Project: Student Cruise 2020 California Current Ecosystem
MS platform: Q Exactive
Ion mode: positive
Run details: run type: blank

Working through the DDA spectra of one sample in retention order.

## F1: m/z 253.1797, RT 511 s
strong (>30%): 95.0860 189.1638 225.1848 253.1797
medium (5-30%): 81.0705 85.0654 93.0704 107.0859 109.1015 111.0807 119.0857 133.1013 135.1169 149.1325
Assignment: Main product ions: 225.1848 C14H25O2+, 189.1638 C14H21+, 95.0860 C7H11+, 81.0705 C6H9+. The ion is C15H25O3+.

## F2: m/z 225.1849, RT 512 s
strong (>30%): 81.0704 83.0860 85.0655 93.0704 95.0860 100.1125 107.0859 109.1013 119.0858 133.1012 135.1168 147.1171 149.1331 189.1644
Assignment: The ion is C14H25O2+. Co-elutes with F1, which gives this ion as a fragment: possibly formed in the source.

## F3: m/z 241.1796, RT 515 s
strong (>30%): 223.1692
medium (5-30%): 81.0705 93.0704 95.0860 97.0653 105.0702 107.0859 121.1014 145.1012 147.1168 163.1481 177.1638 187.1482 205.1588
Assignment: C14H25O3+; most likely C14H24O3 as [M+H]+. No structure assigned.

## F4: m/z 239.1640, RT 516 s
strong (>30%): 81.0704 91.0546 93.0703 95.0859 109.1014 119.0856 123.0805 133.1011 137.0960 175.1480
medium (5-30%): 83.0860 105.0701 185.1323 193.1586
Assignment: Fragment formulas: 175.1480 C13H19+, 133.1011 C10H13+, 119.0856 C9H11+, 109.1014 C8H13+, 95.0859 C7H11+, 93.0703 C7H9+. The ion is C14H23O3+.

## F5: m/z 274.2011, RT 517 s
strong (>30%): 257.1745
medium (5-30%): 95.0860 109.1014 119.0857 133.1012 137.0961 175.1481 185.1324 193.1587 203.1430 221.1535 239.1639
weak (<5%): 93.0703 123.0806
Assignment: Peaks explained: 257.1745 C14H25O4+, 221.1535 C14H21O2+, 193.1587 C13H21O+, 175.1481 C13H19+. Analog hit: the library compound | NC(CCCCCC(=O)O)CCCCC(=O)O | [M+H]+ | delta +28.0313 | +C2H4. 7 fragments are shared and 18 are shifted. So [M+H]+ of C14H27NO4. Treat the relationship as a lead only.

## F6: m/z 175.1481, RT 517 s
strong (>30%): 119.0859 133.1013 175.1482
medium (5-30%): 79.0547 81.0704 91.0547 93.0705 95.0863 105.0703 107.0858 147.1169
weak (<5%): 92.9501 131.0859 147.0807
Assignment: The ion is C13H19+. Possibly an in-source product of F4.

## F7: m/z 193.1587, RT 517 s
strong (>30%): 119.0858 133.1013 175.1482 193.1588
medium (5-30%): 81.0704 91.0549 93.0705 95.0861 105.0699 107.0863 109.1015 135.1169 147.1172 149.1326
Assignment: Main product ions: 175.1482 C13H19+, 147.1172 C11H15+, 133.1013 C10H13+, 119.0858 C9H11+, 95.0861 C7H11+, 93.0705 C7H9+. Level 3: related to the [M+H-2H2O]+ ion of 12-Hydroxy lauric acid, O=C(O)CCCCCCCCCCCO, with +C (+12.0000 Da). 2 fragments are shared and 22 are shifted. That gives C13H21O+. The link is tentative. Co-elutes with F4, which gives this ion as a fragment: possibly formed in the source.

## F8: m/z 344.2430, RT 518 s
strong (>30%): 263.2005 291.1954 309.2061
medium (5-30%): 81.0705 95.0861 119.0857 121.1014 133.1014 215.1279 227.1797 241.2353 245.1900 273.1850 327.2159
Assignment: Fragments: 309.2061 C18H29O4+, 291.1954 C18H27O3+, 273.1850 C18H25O2+, 263.2005 C17H27O2+, 245.1900 C17H25O+, 227.1797 C17H23+. C18H34NO5+; most likely C18H30O5 as [M+NH4]+. No structure assigned.

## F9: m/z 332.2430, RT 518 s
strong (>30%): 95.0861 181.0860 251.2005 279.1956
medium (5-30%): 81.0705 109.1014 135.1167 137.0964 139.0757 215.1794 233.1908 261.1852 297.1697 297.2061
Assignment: C17H34NO5+; most likely C17H30O5 as [M+NH4]+. No structure assigned. Class: Fatty Acyls.

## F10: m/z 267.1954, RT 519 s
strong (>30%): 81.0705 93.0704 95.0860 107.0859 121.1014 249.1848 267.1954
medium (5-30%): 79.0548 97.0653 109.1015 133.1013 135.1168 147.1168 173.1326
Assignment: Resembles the [M+H-2H2O]+ spectrum of FA 18:2;O3 (m/z 293.2111); the precursor differs by -C2H2. (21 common, 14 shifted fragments) Ion formula C16H27O3+. The link is tentative.

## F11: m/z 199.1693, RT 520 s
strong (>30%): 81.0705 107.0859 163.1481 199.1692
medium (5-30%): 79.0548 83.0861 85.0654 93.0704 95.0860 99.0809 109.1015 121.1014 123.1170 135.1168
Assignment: The ion is C12H23O2+.

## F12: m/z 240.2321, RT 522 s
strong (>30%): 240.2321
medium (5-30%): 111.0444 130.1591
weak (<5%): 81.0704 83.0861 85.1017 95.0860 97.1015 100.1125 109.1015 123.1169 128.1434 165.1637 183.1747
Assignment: The ion is C15H30NO+.

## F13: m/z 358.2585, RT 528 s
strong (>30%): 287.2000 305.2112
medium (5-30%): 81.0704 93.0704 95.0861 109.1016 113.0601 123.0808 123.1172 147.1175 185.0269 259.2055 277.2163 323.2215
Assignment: C19H36NO5+; most likely C19H32O5 as [M+NH4]+. No structure assigned.

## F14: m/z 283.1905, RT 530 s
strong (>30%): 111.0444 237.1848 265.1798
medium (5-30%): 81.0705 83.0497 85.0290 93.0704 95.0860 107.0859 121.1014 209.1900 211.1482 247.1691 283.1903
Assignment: The ion is C16H27O4+.

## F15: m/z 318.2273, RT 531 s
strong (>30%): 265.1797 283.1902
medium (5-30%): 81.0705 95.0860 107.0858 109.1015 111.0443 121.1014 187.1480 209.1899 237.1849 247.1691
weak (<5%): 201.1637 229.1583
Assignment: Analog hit: 4-Oxododecanedioic acid | O=C(O)CCCCCCCC(=O)CCC(=O)O | [M+NH4]+ | delta +56.0626 | +C4H8. (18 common, 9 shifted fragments) That gives C16H28O5 ([M+NH4]+). Treat the relationship as a lead only.

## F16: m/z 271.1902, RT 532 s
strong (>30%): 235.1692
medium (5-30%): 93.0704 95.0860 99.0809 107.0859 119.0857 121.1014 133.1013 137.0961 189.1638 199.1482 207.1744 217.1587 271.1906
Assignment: Peaks explained: 235.1692 C15H23O2+, 93.0704 C7H9+. The ion is C15H27O4+.

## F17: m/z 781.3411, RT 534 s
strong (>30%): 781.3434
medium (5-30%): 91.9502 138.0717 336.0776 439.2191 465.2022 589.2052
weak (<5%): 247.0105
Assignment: Not annotated.

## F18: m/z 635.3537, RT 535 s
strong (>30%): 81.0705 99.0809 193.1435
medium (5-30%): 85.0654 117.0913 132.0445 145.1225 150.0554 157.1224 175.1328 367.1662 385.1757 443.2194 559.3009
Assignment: Main product ions: 193.1435 C9H21O4+, 117.0913 C6H13O2+, 99.0809 C6H11O+, 81.0705 C6H9+. C33H51N2O10+; most likely C33H50N2O10 as [M+H]+. No structure assigned. Class: Benzene and substituted derivatives.

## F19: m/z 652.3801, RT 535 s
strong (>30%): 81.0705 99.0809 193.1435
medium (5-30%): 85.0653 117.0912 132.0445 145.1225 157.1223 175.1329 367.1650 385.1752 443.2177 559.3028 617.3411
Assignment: The ion is C33H54N3O10+. This ion alone may not settle the call.

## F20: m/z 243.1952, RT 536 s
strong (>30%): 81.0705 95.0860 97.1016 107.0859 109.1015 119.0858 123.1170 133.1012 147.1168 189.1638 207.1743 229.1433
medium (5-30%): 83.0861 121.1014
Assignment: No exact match. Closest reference: 12-Hydroxy lauric acid, O=C(O)CCCCCCCCCCCO ([M+H]+ 217.1798), shifted by +26.0157 (+C2H2). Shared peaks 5, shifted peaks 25. Formula C14H26O3, [M+H]+. Suggests C2H2 more (two carbons and a double bond). The scaffold is a hypothesis.

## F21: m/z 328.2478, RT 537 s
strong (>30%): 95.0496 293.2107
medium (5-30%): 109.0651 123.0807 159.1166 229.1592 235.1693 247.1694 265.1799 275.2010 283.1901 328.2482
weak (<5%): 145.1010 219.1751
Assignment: Assigned ions: 265.1799 C16H25O3+, 247.1694 C16H23O2+, 235.1693 C15H23O2+, 95.0496 C6H7O+. C18H34NO4+; most likely C18H30O4 as [M+NH4]+. No structure assigned.

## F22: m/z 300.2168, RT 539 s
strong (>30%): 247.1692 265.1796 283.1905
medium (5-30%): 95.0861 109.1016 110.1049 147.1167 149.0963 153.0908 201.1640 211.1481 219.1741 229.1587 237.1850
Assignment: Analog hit: Isolactarorufin | CC1(C)CC2C(C1)C(C)(O)C13CC1(COC3=O)C2O | [M+NH4]+ | delta +16.0313 | +CH4. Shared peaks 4, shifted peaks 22. So [M+NH4]+ of C16H26O4. The formula is firmer than the structure.

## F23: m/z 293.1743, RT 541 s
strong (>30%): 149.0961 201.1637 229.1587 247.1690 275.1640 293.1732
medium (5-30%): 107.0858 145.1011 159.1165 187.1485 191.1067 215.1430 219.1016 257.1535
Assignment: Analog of parthenolide (C=C1C(=O)OC2C1CCC(C)=CCCC1(C)OC21); mass difference +44.0262, +C2H4O. (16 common, 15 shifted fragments) That gives C17H24O4 ([M+H]+). The scaffold is a hypothesis.

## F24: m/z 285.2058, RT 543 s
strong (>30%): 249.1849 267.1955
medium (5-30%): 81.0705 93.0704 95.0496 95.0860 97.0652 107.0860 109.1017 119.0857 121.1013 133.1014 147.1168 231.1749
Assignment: Peaks explained: 267.1955 C16H27O3+, 249.1849 C16H25O2+. The ion is C16H29O4+.

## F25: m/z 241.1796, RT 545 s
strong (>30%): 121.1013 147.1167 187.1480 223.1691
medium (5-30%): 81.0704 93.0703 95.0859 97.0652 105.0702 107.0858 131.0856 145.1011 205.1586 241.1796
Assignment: Fragments: 223.1691 C14H23O2+, 187.1480 C14H19+, 147.1167 C11H15+. The ion is C14H25O3+.

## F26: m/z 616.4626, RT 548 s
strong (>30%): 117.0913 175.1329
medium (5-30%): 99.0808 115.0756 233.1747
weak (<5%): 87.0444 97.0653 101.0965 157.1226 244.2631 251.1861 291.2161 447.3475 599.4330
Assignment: [M+NH4]+ of C30H62O11: PPG (10), CC(O)COC(C)COC(C)COC(C)COC(C)COC(C)COC(C)COC(C)COC(C)COC(C)CO, or an isomer much like it. Class: Organooxygen compounds.
Chance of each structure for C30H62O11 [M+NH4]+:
  PPG (10), CC(O)COC(C)COC(C)COC(C)COC(C)COC(C)COC(C)COC(C)COC(C)COC(C)CO 0.48
  CC(O)COC(C)COC(C)COC(C)COC(C)COCC(C)OCC(C)OCC(C)OCC(C)OCC(C)O 0.10
  something else 0.42

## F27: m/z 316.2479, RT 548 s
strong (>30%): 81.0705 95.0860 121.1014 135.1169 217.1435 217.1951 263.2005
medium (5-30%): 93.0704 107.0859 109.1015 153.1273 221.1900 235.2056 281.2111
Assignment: The ion is C17H34NO4+.

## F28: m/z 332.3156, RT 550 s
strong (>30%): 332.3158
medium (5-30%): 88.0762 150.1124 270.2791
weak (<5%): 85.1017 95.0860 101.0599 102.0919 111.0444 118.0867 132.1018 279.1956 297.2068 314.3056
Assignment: The ion is C19H42NO3+.

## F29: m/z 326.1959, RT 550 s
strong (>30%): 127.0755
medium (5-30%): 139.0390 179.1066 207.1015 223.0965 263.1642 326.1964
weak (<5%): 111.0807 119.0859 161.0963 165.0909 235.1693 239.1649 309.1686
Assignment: The ion is C17H28NO5+.

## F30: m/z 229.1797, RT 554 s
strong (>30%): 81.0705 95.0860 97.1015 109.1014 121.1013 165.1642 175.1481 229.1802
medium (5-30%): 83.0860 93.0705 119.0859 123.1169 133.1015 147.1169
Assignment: Level 3: related to the [M+H-H2O]+ ion of Brassylic acid, O=C(O)CCCCCCCCCCCC(=O)O, with +H2 (+2.0157 Da). (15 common, 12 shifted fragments) That gives C13H25O3+. Likely change: two more hydrogens (a reduced form). The formula is firmer than the structure.

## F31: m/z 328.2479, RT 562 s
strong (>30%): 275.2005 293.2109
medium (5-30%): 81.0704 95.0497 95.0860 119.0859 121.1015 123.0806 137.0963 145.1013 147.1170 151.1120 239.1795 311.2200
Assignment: C18H34NO4+; most likely C18H30O4 as [M+NH4]+. No structure assigned.

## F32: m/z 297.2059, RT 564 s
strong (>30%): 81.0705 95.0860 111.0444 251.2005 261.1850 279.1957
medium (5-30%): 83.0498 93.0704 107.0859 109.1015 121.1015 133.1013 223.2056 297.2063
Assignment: The ion is C17H29O4+.

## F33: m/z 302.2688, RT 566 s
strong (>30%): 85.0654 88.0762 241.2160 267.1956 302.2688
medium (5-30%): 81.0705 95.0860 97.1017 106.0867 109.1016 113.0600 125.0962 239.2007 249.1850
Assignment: Fragment formulas: 241.2160 C15H29O2+, 239.2007 C15H27O2+, 113.0600 C6H9O2+, 95.0860 C7H11+, 85.0654 C5H9O+, 81.0705 C6H9+. The ion is C17H36NO3+.
